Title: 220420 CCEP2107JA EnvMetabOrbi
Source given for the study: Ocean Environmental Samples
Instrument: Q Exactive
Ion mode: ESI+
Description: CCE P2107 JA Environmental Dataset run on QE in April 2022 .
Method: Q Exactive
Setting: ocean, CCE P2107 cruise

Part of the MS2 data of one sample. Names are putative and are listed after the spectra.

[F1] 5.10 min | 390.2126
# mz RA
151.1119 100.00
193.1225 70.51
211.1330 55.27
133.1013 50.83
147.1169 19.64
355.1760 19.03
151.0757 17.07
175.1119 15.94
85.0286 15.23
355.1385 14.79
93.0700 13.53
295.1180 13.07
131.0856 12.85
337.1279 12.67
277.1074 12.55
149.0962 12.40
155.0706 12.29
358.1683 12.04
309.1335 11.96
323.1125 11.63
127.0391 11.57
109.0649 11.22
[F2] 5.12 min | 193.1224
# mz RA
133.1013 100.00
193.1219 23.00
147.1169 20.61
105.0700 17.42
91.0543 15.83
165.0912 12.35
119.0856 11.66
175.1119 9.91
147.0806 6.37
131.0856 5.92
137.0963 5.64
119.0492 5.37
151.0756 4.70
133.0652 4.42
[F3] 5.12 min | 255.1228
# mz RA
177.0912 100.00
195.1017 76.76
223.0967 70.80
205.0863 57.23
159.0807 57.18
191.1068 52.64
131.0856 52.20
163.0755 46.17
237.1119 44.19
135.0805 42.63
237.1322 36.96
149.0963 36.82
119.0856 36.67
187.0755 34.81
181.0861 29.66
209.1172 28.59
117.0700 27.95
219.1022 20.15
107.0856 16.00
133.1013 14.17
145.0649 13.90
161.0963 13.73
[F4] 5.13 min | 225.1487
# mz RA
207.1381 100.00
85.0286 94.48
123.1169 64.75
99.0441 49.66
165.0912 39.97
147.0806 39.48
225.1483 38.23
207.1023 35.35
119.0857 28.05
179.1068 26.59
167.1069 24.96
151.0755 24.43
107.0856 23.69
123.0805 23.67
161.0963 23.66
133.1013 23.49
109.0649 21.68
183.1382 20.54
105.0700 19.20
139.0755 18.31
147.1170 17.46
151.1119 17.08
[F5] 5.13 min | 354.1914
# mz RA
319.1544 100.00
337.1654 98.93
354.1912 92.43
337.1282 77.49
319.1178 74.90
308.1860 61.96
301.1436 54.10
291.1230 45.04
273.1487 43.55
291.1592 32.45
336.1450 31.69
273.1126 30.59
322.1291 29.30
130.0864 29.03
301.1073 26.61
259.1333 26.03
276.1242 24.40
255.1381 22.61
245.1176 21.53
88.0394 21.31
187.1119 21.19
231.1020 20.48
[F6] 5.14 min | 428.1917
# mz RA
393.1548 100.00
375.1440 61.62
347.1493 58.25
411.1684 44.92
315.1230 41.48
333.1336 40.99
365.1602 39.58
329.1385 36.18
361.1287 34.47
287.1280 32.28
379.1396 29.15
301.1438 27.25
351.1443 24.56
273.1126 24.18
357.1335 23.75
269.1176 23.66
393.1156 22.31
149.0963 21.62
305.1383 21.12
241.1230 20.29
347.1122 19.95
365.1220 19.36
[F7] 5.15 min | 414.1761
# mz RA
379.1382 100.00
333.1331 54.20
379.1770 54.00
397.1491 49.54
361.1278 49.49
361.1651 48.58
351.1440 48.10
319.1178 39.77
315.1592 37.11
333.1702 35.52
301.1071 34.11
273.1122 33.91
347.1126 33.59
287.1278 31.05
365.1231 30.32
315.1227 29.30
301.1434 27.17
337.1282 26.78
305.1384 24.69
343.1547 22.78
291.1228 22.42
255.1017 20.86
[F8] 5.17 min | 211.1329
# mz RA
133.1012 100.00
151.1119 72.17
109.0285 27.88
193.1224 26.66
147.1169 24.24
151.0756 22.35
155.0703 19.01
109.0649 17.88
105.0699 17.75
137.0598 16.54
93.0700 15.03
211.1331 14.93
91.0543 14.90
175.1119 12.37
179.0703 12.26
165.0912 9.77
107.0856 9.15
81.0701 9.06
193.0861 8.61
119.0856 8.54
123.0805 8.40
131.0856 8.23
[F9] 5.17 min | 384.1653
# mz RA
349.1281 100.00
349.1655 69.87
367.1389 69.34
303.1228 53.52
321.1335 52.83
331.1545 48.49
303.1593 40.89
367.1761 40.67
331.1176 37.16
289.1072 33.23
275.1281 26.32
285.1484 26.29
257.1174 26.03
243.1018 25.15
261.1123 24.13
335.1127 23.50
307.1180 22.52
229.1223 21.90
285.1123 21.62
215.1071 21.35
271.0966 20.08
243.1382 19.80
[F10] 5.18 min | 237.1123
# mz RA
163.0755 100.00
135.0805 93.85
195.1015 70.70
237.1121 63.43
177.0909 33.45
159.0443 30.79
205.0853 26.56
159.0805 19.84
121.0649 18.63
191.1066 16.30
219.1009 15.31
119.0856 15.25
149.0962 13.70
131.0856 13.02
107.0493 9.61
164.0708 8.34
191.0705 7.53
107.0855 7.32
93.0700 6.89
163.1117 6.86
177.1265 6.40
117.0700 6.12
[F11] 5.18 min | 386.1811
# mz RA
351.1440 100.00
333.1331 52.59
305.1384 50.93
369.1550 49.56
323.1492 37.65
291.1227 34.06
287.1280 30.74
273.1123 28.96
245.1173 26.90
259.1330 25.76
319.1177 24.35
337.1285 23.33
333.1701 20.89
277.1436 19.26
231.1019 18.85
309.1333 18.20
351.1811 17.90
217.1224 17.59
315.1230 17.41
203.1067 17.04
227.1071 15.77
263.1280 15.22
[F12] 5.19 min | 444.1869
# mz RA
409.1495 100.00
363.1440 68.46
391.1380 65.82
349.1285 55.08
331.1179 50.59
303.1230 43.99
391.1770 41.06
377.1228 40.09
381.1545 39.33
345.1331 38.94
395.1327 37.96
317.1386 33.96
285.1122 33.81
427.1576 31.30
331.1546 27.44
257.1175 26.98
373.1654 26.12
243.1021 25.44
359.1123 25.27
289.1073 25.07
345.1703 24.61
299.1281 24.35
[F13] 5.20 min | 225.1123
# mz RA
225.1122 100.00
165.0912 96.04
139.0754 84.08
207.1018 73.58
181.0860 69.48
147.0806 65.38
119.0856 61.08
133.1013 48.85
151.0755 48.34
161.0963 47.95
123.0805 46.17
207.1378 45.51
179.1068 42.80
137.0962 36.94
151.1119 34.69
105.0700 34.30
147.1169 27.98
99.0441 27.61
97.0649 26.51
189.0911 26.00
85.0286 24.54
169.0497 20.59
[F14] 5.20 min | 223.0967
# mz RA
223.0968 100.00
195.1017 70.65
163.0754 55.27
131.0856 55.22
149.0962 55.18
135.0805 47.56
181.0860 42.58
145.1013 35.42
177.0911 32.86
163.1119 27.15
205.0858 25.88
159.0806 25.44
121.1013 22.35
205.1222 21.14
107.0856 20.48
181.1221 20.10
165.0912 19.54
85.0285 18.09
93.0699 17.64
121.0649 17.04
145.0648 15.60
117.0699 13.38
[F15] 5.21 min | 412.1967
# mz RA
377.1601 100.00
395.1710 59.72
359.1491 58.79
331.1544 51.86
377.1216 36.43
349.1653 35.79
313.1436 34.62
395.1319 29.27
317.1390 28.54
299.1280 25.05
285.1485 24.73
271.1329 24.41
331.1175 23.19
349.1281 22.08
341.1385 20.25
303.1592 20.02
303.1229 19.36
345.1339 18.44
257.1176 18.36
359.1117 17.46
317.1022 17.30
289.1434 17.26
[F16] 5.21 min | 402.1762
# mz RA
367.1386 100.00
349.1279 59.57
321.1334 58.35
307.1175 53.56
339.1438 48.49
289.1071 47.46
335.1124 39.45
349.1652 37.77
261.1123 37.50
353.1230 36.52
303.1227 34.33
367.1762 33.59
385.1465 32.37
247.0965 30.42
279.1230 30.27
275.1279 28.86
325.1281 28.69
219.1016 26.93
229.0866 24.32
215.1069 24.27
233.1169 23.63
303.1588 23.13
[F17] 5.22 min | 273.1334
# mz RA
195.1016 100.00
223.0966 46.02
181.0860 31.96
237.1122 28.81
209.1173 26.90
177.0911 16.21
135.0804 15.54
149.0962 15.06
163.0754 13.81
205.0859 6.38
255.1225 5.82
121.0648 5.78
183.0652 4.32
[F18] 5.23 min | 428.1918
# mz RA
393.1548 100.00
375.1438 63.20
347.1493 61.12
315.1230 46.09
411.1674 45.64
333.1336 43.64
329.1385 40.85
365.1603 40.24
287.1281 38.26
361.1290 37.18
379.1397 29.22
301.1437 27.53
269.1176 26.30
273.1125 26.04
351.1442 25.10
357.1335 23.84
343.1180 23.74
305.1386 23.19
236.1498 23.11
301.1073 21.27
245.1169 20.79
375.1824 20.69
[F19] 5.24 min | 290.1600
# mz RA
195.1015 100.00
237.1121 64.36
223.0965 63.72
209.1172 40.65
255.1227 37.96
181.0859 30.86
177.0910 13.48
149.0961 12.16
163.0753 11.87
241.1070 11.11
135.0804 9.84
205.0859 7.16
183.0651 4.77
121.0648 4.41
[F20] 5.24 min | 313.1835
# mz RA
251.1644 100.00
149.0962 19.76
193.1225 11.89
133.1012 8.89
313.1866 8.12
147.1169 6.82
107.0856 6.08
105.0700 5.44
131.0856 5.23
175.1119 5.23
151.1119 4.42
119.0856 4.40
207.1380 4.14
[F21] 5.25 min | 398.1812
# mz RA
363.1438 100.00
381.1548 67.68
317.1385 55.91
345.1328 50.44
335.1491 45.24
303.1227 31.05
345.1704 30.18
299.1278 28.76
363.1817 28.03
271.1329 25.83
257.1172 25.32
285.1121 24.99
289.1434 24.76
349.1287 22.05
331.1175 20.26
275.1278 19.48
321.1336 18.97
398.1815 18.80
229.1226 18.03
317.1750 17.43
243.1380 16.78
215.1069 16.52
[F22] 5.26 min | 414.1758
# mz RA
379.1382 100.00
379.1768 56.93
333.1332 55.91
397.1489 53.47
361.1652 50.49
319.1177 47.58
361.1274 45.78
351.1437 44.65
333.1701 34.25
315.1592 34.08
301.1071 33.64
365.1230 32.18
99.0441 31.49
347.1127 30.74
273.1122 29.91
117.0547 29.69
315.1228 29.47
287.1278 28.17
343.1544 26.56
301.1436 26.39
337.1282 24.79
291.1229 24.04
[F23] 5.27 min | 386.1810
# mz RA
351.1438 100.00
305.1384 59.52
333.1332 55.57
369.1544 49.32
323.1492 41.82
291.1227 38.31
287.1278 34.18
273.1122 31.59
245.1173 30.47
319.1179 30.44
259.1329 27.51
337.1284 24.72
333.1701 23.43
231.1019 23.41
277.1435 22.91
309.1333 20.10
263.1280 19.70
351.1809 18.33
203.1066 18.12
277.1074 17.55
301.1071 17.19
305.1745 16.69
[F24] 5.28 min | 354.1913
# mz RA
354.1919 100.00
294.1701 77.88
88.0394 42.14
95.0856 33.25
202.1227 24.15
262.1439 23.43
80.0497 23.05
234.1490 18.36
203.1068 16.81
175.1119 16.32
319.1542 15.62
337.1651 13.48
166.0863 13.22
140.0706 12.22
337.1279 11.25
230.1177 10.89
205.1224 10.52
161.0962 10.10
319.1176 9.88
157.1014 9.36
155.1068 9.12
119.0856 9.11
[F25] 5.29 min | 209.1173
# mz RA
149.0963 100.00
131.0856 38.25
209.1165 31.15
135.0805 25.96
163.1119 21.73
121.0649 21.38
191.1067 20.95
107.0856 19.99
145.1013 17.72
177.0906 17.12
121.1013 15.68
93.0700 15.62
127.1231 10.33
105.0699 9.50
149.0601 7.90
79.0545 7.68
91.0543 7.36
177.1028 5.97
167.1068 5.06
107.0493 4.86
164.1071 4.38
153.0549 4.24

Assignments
F1 (390.2126): Ion C18H32NO8+, likely [M+NH4]+ of C18H28O8; structure open. Likely class: Fatty Acyls.
Peaks:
  85.0286: C4H5O2+
  93.0700: C7H9+
  109.0649: C7H9O+
  127.0391: C6H7O3+
  147.1169: C11H15+
  151.0757: C9H11O2+
  151.1119: C10H15O+
  155.0706: C8H11O3+
  175.1119: C12H15O+
  193.1225: C12H17O2+
  211.1330: C12H19O3+
  277.1074: C15H17O5+
  295.1180: C15H19O6+ (C3H13NO2 lost)
  309.1335: C16H21O6+ (C2H11NO2 lost)
  355.1760: C18H27O7+ (H2O + NH3 lost)
F2 (193.1224): Ion formula C12H17O2+; adduct and structure open.
Peaks:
  91.0543: C7H7+
  105.0700: C8H9+ (C4H8O2 lost)
  119.0492: C8H7O+ (C4H10O lost)
  119.0856: C9H11+ (C3H6O2 lost)
  133.0652: C9H9O+ (C3H8O lost)
  137.0963: C9H13O+ (C3H4O lost)
  147.0806: C10H11O+ (C2H6O lost)
  147.1169: C11H15+ (CH2O2 lost)
  151.0756: C9H11O2+ (C3H6 lost)
  165.0912: C10H13O2+ (C2H4 lost)
  175.1119: C12H15O+ (H2O lost)
  193.1219: C12H17O2+ precursor
F3 (255.1228): Ion C13H19O5+, likely [M+H]+ of C13H18O5; structure open.
Peaks:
  107.0856: C8H11+
  117.0700: C9H9+
  119.0856: C9H11+
  135.0805: C9H11O+
  145.0649: C10H9O+
  159.0807: C11H11O+ (C2H8O4 lost)
  161.0963: C11H13O+ (C2H6O4 lost)
  163.0755: C10H11O2+ (C3H8O3 lost)
  177.0912: C11H13O2+ (C2H6O3 lost)
  181.0861: C10H13O3+ (C3H6O2 lost)
  187.0755: C12H11O2+ (CH8O3 lost)
  191.1068: C12H15O2+ (CH2O2 + H2O lost)
  195.1017: C11H15O3+ (C2H4O2 lost)
  205.0863: C12H13O3+ (CH6O2 lost)
  209.1172: C12H17O3+ (CH2O2 lost)
  219.1022: C13H15O3+ (2 H2O lost)
  223.0967: C12H15O4+ (CH4O lost)
  237.1119: C13H17O4+ (H2O lost)
F4 (225.1487): Ion formula C13H21O3+; adduct and structure open.
Peaks:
  85.0286: C4H5O2+
  99.0441: C5H7O2+
  105.0700: C8H9+
  107.0856: C8H11+
  109.0649: C7H9O+
  119.0857: C9H11+
  123.0805: C8H11O+
  123.1169: C9H15+
  139.0755: C8H11O2+ (C5H10O lost)
  147.0806: C10H11O+ (C3H10O2 lost)
  147.1170: C11H15+ (C2H6O3 lost)
  151.0755: C9H11O2+ (C4H10O lost)
  151.1119: C10H15O+ (C3H6O2 lost)
  161.0963: C11H13O+ (C2H8O2 lost)
  165.0912: C10H13O2+ (C3H8O lost)
  167.1069: C10H15O2+ (C3H6O lost)
  179.1068: C11H15O2+ (C2H6O lost)
  183.1382: C11H19O2+ (C2H2O lost)
  207.1381: C13H19O2+ (H2O lost)
  225.1483: C13H21O3+ precursor
F5 (354.1914): Ion formula C18H28NO6+; adduct and structure open.
Peaks:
  187.1119: C13H15O+
  245.1176: C15H17O3+
  255.1381: C17H19O2+ (CH9NO4 lost)
  259.1333: C16H19O3+ (C2H9NO3 lost)
  273.1126: C16H17O4+ (C2H11NO2 lost)
  273.1487: C17H21O3+ (CH7NO3 lost)
  276.1242: C15H18NO4+ (C3H10O2 lost)
  291.1230: C16H19O5+ (C2H9NO lost)
  291.1592: C17H23O4+ (CH5NO2 lost)
  301.1436: C18H21O4+ (2 H2O + NH3 lost)
  308.1860: C17H26NO4+ (CH2O2 lost)
  319.1544: C18H23O5+ (H2O + NH3 lost)
  337.1654: C18H25O6+ (NH3 lost)
  354.1912: C18H28NO6+ precursor
F6 (428.1917): Ion C20H30NO9+, likely [M+NH4]+ of C20H26O9; structure open.
Peaks:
  269.1176: C17H17O3+
  287.1280: C17H19O4+
  301.1438: C18H21O4+
  305.1383: C17H21O5+
  315.1230: C18H19O5+
  329.1385: C19H21O5+ (CH9NO4 lost)
  333.1336: C18H21O6+ (C2H9NO3 lost)
  347.1122: C18H19O7+ (C2H11NO2 lost)
  347.1493: C19H23O6+ (CH7NO3 lost)
  351.1443: C18H23O7+ (C2H7NO2 lost)
  357.1335: C20H21O6+ (H9NO3 lost)
  361.1287: C19H21O7+ (CH9NO2 lost)
  365.1602: C19H25O7+ (CH5NO2 lost)
  375.1440: C20H23O7+ (2 H2O + NH3 lost)
  379.1396: C19H23O8+ (CH7NO lost)
  393.1548: C20H25O8+ (H2O + NH3 lost)
F7 (414.1761): Ion C19H28NO9+, likely [M+NH4]+ of C19H24O9; structure open.
Peaks:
  255.1017: C16H15O3+
  273.1122: C16H17O4+
  287.1278: C17H19O4+
  291.1228: C16H19O5+
  301.1071: C17H17O5+
  301.1434: C18H21O4+
  305.1384: C17H21O5+
  315.1227: C18H19O5+ (CH9NO4 lost)
  319.1178: C17H19O6+ (C2H9NO3 lost)
  333.1331: C18H21O6+ (CH7NO3 lost)
  337.1282: C17H21O7+ (C2H7NO2 lost)
  347.1126: C18H19O7+ (CH9NO2 lost)
  351.1440: C18H23O7+ (CH5NO2 lost)
  361.1278: C19H21O7+ (2 H2O + NH3 lost)
  365.1231: C18H21O8+ (CH7NO lost)
  379.1382: C19H23O8+ (H2O + NH3 lost)
  397.1491: C19H25O9+ (NH3 lost)
F8 (211.1329): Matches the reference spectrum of Jasmonic acid. Formula C12H18O3, ion [M+H]+, structure CCC=CCC1C(=O)CCC1CC(=O)O.
Peaks:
  81.0701: C6H9+
  91.0543: C7H7+
  93.0700: C7H9+
  105.0699: C8H9+
  107.0856: C8H11+
  109.0649: C7H9O+
  119.0856: C9H11+ (C3H8O3 lost)
  123.0805: C8H11O+ (C4H8O2 lost)
  137.0598: C8H9O2+ (C4H10O lost)
  147.1169: C11H15+ (CH2O2 + H2O lost)
  151.0756: C9H11O2+ (C3H8O lost)
  151.1119: C10H15O+ from *C1CCC(=O)C1CC=CCC
  155.0703: C8H11O3+ from *CC1C(=O)CCC1CC(=O)O
  175.1119: C12H15O+ (2 H2O lost)
  193.1224: C12H17O2+ (H2O lost)
  211.1331: C12H19O3+ precursor
F9 (384.1653): Ion C18H26NO8+, likely [M+NH4]+ of C18H22O8; structure open.
Peaks:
  215.1071: C14H15O2+
  229.1223: C15H17O2+
  243.1018: C15H15O3+
  243.1382: C16H19O2+
  257.1174: C16H17O3+
  261.1123: C15H17O4+
  271.0966: C16H15O4+
  275.1281: C16H19O4+
  285.1123: C17H17O4+ (CH9NO4 lost)
  289.1072: C16H17O5+ (C2H9NO3 lost)
  303.1228: C17H19O5+ (CH7NO3 lost)
  307.1180: C16H19O6+ (C2H7NO2 lost)
  321.1335: C17H21O6+ (CH5NO2 lost)
  331.1176: C18H19O6+ (2 H2O + NH3 lost)
  335.1127: C17H19O7+ (CH7NO lost)
  349.1281: C18H21O7+ (H2O + NH3 lost)
  367.1389: C18H23O8+ (NH3 lost)
F10 (237.1123): Ion formula C13H17O4+; adduct and structure open.
Peaks:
  93.0700: C7H9+
  107.0493: C7H7O+
  107.0855: C8H11+
  117.0700: C9H9+
  119.0856: C9H11+
  121.0649: C8H9O+
  135.0805: C9H11O+
  159.0443: C10H7O2+ (C3H10O2 lost)
  159.0805: C11H11O+ (C2H6O3 lost)
  163.0755: C10H11O2+ (C3H6O2 lost)
  163.1117: C11H15O+ (C2H2O3 lost)
  177.0909: C11H13O2+ (C2H4O2 lost)
  191.0705: C11H11O3+ (C2H6O lost)
  191.1066: C12H15O2+ (CH2O2 lost)
  195.1015: C11H15O3+ (C2H2O lost)
  205.0853: C12H13O3+ (CH4O lost)
  219.1009: C13H15O3+ (H2O lost)
  237.1121: C13H17O4+ precursor
F11 (386.1811): Ion C18H28NO8+, likely [M+NH4]+ of C18H24O8; structure open.
Peaks:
  203.1067: C13H15O2+
  217.1224: C14H17O2+
  227.1071: C15H15O2+
  245.1173: C15H17O3+
  259.1330: C16H19O3+
  263.1280: C15H19O4+
  273.1123: C16H17O4+
  277.1436: C16H21O4+
  287.1280: C17H19O4+ (CH9NO4 lost)
  291.1227: C16H19O5+ (C2H9NO3 lost)
  305.1384: C17H21O5+ (CH7NO3 lost)
  309.1333: C16H21O6+ (C2H7NO2 lost)
  315.1230: C18H19O5+ (H9NO3 lost)
  319.1177: C17H19O6+ (CH9NO2 lost)
  323.1492: C17H23O6+ (CH5NO2 lost)
  333.1331: C18H21O6+ (2 H2O + NH3 lost)
  337.1285: C17H21O7+ (CH7NO lost)
  351.1440: C18H23O7+ (H2O + NH3 lost)
  369.1550: C18H25O8+ (NH3 lost)
F12 (444.1869): Ion C20H30NO10+, likely [M+NH4]+ of C20H26O10; structure open.
Peaks:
  243.1021: C15H15O3+
  285.1122: C17H17O4+
  299.1281: C18H19O4+
  303.1230: C17H19O5+
  317.1386: C18H21O5+
  331.1179: C18H19O6+
  331.1546: C19H23O5+
  345.1331: C19H21O6+ (CH9NO4 lost)
  349.1285: C18H21O7+ (C2H9NO3 lost)
  359.1123: C19H19O7+ (CH11NO3 lost)
  363.1440: C19H23O7+ (CH7NO3 lost)
  377.1228: C19H21O8+ (CH9NO2 lost)
  381.1545: C19H25O8+ (CH5NO2 lost)
  391.1380: C20H23O8+ (2 H2O + NH3 lost)
  409.1495: C20H25O9+ (H2O + NH3 lost)
F13 (225.1123): Ion C12H17O4+, likely [M+H]+ of C12H16O4; structure open.
Peaks:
  85.0286: C4H5O2+
  97.0649: C6H9O+
  99.0441: C5H7O2+
  105.0700: C8H9+
  119.0856: C9H11+
  123.0805: C8H11O+
  137.0962: C9H13O+ (C3H4O3 lost)
  139.0754: C8H11O2+ (C4H6O2 lost)
  147.0806: C10H11O+ (C2H6O3 lost)
  147.1169: C11H15+ (CH2O4 lost)
  151.0755: C9H11O2+ (C3H6O2 lost)
  151.1119: C10H15O+ (C2H2O3 lost)
  161.0963: C11H13O+ (CH2O2 + H2O lost)
  165.0912: C10H13O2+ (C2H4O2 lost)
  169.0497: C8H9O4+ (C4H8 lost)
  179.1068: C11H15O2+ (CH2O2 lost)
  181.0860: C10H13O3+ (C2H4O lost)
  189.0911: C12H13O2+ (2 H2O lost)
  207.1018: C12H15O3+ (H2O lost)
  225.1122: C12H17O4+ precursor
Possible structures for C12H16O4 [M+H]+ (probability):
  CC12C3CC(=O)OC14CCCC2OC(C3)O4 5%
  CC1(C)CC(=O)C2=C(C1)OC1OCC(O)C21 5%
  none of these 90%
F14 (223.0967): Ion formula C12H15O4+; adduct and structure open.
Peaks:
  85.0285: C4H5O2+
  93.0699: C7H9+
  107.0856: C8H11+
  117.0699: C9H9+
  121.0649: C8H9O+
  121.1013: C9H13+
  135.0805: C9H11O+ (C3H4O3 lost)
  145.0648: C10H9O+ (C2H6O3 lost)
  159.0806: C11H11O+ (CH2O2 + H2O lost)
  163.0754: C10H11O2+ (C2H4O2 lost)
  165.0912: C10H13O2+ (C2H2O2 lost)
  177.0911: C11H13O2+ (CH2O2 lost)
  181.0860: C10H13O3+ (C2H2O lost)
  195.1017: C11H15O3+ (CO lost)
  205.0858: C12H13O3+ (H2O lost)
  223.0968: C12H15O4+ precursor
F15 (412.1967): Ion C20H30NO8+, likely [M+NH4]+ of C20H26O8; structure open.
Peaks:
  271.1329: C17H19O3+
  285.1485: C18H21O3+
  289.1434: C17H21O4+
  299.1280: C18H19O4+
  303.1229: C17H19O5+
  303.1592: C18H23O4+
  313.1436: C19H21O4+ (CH9NO4 lost)
  317.1022: C17H17O6+ (C3H13NO2 lost)
  317.1390: C18H21O5+ (C2H9NO3 lost)
  331.1175: C18H19O6+ (C2H11NO2 lost)
  331.1544: C19H23O5+ (CH7NO3 lost)
  341.1385: C20H21O5+ (H9NO3 lost)
  345.1339: C19H21O6+ (CH9NO2 lost)
  349.1281: C18H21O7+ (C2H9NO lost)
  349.1653: C19H25O6+ (CH5NO2 lost)
  359.1491: C20H23O6+ (2 H2O + NH3 lost)
  377.1601: C20H25O7+ (H2O + NH3 lost)
  395.1710: C20H27O8+ (NH3 lost)
F16 (402.1762): Ion C18H28NO9+, likely [M+NH4]+ of C18H24O9; structure open.
Peaks:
  215.1069: C14H15O2+
  219.1016: C13H15O3+
  233.1169: C14H17O3+
  261.1123: C15H17O4+
  275.1279: C16H19O4+
  279.1230: C15H19O5+
  289.1071: C16H17O5+
  303.1227: C17H19O5+ (CH9NO4 lost)
  307.1175: C16H19O6+ (C2H9NO3 lost)
  321.1334: C17H21O6+ (CH7NO3 lost)
  325.1281: C16H21O7+ (C2H7NO2 lost)
  335.1124: C17H19O7+ (CH9NO2 lost)
  339.1438: C17H23O7+ (CH5NO2 lost)
  349.1279: C18H21O7+ (2 H2O + NH3 lost)
  353.1230: C17H21O8+ (CH7NO lost)
  367.1386: C18H23O8+ (H2O + NH3 lost)
F17 (273.1334): Ion C13H21O6+, likely [M+H]+ of C13H20O6; structure open.
Peaks:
  121.0648: C8H9O+
  135.0804: C9H11O+
  163.0754: C10H11O2+
  177.0911: C11H13O2+ (C2H8O4 lost)
  181.0860: C10H13O3+ (C3H8O3 lost)
  183.0652: C9H11O4+ (C4H10O2 lost)
  195.1016: C11H15O3+ (C2H6O3 lost)
  205.0859: C12H13O3+ (CH8O3 lost)
  209.1173: C12H17O3+ (CH2O2 + H2O lost)
  223.0966: C12H15O4+ (CH6O2 lost)
  237.1122: C13H17O4+ (2 H2O lost)
  255.1225: C13H19O5+ (H2O lost)
F18 (428.1918): Ion formula C20H30NO9+; adduct and structure open.
Peaks:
  236.1498: C10H22NO5+
  245.1169: C15H17O3+
  269.1176: C17H17O3+
  287.1281: C17H19O4+
  301.1073: C17H17O5+
  301.1437: C18H21O4+
  305.1386: C17H21O5+
  315.1230: C18H19O5+
  329.1385: C19H21O5+ (CH9NO4 lost)
  333.1336: C18H21O6+ (C2H9NO3 lost)
  343.1180: C19H19O6+ (CH11NO3 lost)
  347.1493: C19H23O6+ (CH7NO3 lost)
  351.1442: C18H23O7+ (C2H7NO2 lost)
  357.1335: C20H21O6+ (H9NO3 lost)
  361.1290: C19H21O7+ (CH9NO2 lost)
  365.1603: C19H25O7+ (CH5NO2 lost)
  375.1438: C20H23O7+ (2 H2O + NH3 lost)
  379.1397: C19H23O8+ (CH7NO lost)
  393.1548: C20H25O8+ (H2O + NH3 lost)
F19 (290.1600): Ion formula C13H24NO6+; adduct and structure open.
Peaks:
  121.0648: C8H9O+
  135.0804: C9H11O+
  163.0753: C10H11O2+
  177.0910: C11H13O2+
  181.0859: C10H13O3+
  195.1015: C11H15O3+ (C2H9NO3 lost)
  205.0859: C12H13O3+ (CH11NO3 lost)
  209.1172: C12H17O3+ (CH7NO3 lost)
  223.0965: C12H15O4+ (CH9NO2 lost)
  237.1121: C13H17O4+ (2 H2O + NH3 lost)
  241.1070: C12H17O5+ (CH7NO lost)
  255.1227: C13H19O5+ (H2O + NH3 lost)
F20 (313.1835): Formula only (level 4): ion C17H29O3S+; adduct uncertain.
Peaks:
  105.0700: C8H9+
  107.0856: C8H11+
  119.0856: C9H11+
  147.1169: C11H15+
  151.1119: C10H15O+
  175.1119: C12H15O+
  193.1225: C12H17O2+
  207.1380: C13H19O2+
  251.1644: C15H23O3+ (C2H6S lost)
  313.1866: C17H29O3S+ precursor
F21 (398.1812): Ion C19H28NO8+, likely [M+NH4]+ of C19H24O8; structure open.
Peaks:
  215.1069: C14H15O2+
  229.1226: C15H17O2+
  243.1380: C16H19O2+
  257.1172: C16H17O3+
  271.1329: C17H19O3+
  275.1278: C16H19O4+
  285.1121: C17H17O4+
  289.1434: C17H21O4+
  299.1278: C18H19O4+ (CH9NO4 lost)
  303.1227: C17H19O5+ (C2H9NO3 lost)
  317.1385: C18H21O5+ (CH7NO3 lost)
  321.1336: C17H21O6+ (C2H7NO2 lost)
  331.1175: C18H19O6+ (CH9NO2 lost)
  335.1491: C18H23O6+ (CH5NO2 lost)
  345.1328: C19H21O6+ (2 H2O + NH3 lost)
  349.1287: C18H21O7+ (CH7NO lost)
  363.1438: C19H23O7+ (H2O + NH3 lost)
  381.1548: C19H25O8+ (NH3 lost)
  398.1815: C19H28NO8+ precursor
F22 (414.1758): Ion C19H28NO9+, likely [M+NH4]+ of C19H24O9; structure open.
Peaks:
  99.0441: C5H7O2+
  117.0547: C5H9O3+
  273.1122: C16H17O4+
  287.1278: C17H19O4+
  291.1229: C16H19O5+
  301.1071: C17H17O5+
  301.1436: C18H21O4+
  315.1228: C18H19O5+ (CH9NO4 lost)
  319.1177: C17H19O6+ (C2H9NO3 lost)
  333.1332: C18H21O6+ (CH7NO3 lost)
  337.1282: C17H21O7+ (C2H7NO2 lost)
  347.1127: C18H19O7+ (CH9NO2 lost)
  351.1437: C18H23O7+ (CH5NO2 lost)
  361.1274: C19H21O7+ (2 H2O + NH3 lost)
  365.1230: C18H21O8+ (CH7NO lost)
  379.1382: C19H23O8+ (H2O + NH3 lost)
  397.1489: C19H25O9+ (NH3 lost)
F23 (386.1810): Ion C18H28NO8+, likely [M+NH4]+ of C18H24O8; structure open.
Peaks:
  203.1066: C13H15O2+
  245.1173: C15H17O3+
  259.1329: C16H19O3+
  263.1280: C15H19O4+
  273.1122: C16H17O4+
  277.1074: C15H17O5+
  277.1435: C16H21O4+
  287.1278: C17H19O4+ (CH9NO4 lost)
  291.1227: C16H19O5+ (C2H9NO3 lost)
  301.1071: C17H17O5+ (CH11NO3 lost)
  305.1384: C17H21O5+ (CH7NO3 lost)
  309.1333: C16H21O6+ (C2H7NO2 lost)
  319.1179: C17H19O6+ (CH9NO2 lost)
  323.1492: C17H23O6+ (CH5NO2 lost)
  333.1332: C18H21O6+ (2 H2O + NH3 lost)
  337.1284: C17H21O7+ (CH7NO lost)
  351.1438: C18H23O7+ (H2O + NH3 lost)
  369.1544: C18H25O8+ (NH3 lost)
F24 (354.1913): Ion formula C18H28NO6+; adduct and structure open.
Peaks:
  80.0497: C5H6N+
  88.0394: C3H6NO2+
  95.0856: C7H11+
  119.0856: C9H11+
  140.0706: C7H10NO2+
  155.1068: C9H15O2+
  157.1014: C12H13+
  161.0962: C11H13O+
  166.0863: C9H12NO2+
  175.1119: C12H15O+
  202.1227: C13H16NO+
  203.1068: C13H15O2+
  205.1224: C13H17O2+
  234.1490: C14H20NO2+
  262.1439: C15H20NO3+ (C3H8O3 lost)
  294.1701: C16H24NO4+ (C2H4O2 lost)
  319.1542: C18H23O5+ (H2O + NH3 lost)
  337.1651: C18H25O6+ (NH3 lost)
  354.1919: C18H28NO6+ precursor
F25 (209.1173): Ion formula C12H17O3+; adduct and structure open.
Peaks:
  79.0545: C6H7+
  91.0543: C7H7+
  93.0700: C7H9+
  105.0699: C8H9+
  107.0493: C7H7O+
  107.0856: C8H11+
  121.0649: C8H9O+ (C4H8O2 lost)
  121.1013: C9H13+ (C3H4O3 lost)
  135.0805: C9H11O+ (C3H6O2 lost)
  149.0601: C9H9O2+ (C3H8O lost)
  153.0549: C8H9O3+ (C4H8 lost)
  163.1119: C11H15O+ (CH2O2 lost)
  167.1068: C10H15O2+ (C2H2O lost)
  177.0906: C11H13O2+ (CH4O lost)
  191.1067: C12H15O2+ (H2O lost)
  209.1165: C12H17O3+ precursor
